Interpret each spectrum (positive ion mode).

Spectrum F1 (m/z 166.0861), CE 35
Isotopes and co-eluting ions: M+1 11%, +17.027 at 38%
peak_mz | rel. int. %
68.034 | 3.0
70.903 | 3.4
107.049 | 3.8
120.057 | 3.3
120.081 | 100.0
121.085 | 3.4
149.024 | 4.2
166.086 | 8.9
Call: Ion C9H12NO2+, likely [M+H]+ of C9H11NO2; structure open. Confidence 0.97. RT 13.0 min.
Ranked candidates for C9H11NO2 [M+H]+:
  Phenylalanine, NC(Cc1ccccc1)C(=O)O (0.46)
  other (0.54)
Peak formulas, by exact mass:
  166.086: C9H12NO2+ precursor
  120.081: C8H10N+ loss of CH2O2

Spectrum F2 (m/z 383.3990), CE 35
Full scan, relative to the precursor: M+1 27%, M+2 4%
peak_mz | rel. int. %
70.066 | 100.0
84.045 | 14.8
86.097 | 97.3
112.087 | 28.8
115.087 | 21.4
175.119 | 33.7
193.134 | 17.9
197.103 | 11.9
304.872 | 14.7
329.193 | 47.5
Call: Ion formula C24H51N2O+; adduct and structure open. This ion alone may not settle the call. Confidence 0.95. RT 13.0 min.
Peak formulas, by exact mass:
  115.087: C5H11N2O+
  86.097: C5H12N+
  84.045: C4H6NO+
  70.066: C4H8N+

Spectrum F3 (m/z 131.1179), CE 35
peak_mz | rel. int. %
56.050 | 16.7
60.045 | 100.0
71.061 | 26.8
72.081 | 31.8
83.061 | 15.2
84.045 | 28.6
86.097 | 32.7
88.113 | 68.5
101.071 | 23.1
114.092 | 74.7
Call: Ion C6H15N2O+, likely [M+H]+ of C6H14N2O; structure open. Confidence 0.98. RT 13.0 min.
Ranked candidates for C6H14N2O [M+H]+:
  N-acetylputrescine, CC(=O)NCCCCN (0.27)
  other (0.73)
Peak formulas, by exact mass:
  114.092: C6H12NO+ loss of NH3
  101.071: C4H9N2O+ loss of C2H6
  88.113: C5H14N+ loss of HNCO
  86.097: C5H12N+ loss of CH3NO
  83.061: C4H7N2+ loss of C2H8O
  72.081: C4H10N+ loss of C2H5NO
  71.061: C3H7N2+ loss of C3H8O
  60.045: C2H6NO+ loss of C4H9N
  56.050: C3H6N+ loss of C3H9NO

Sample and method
Organism: Bacteroides thetaiotaomicron
Instrument: Thermo Q-Exactive HF
Treatment: 13C-labelled inulin tracer
Material: microbial cells
Time: 24 h
Strain: ATCC 29148
Method: HILIC-HRMS
Data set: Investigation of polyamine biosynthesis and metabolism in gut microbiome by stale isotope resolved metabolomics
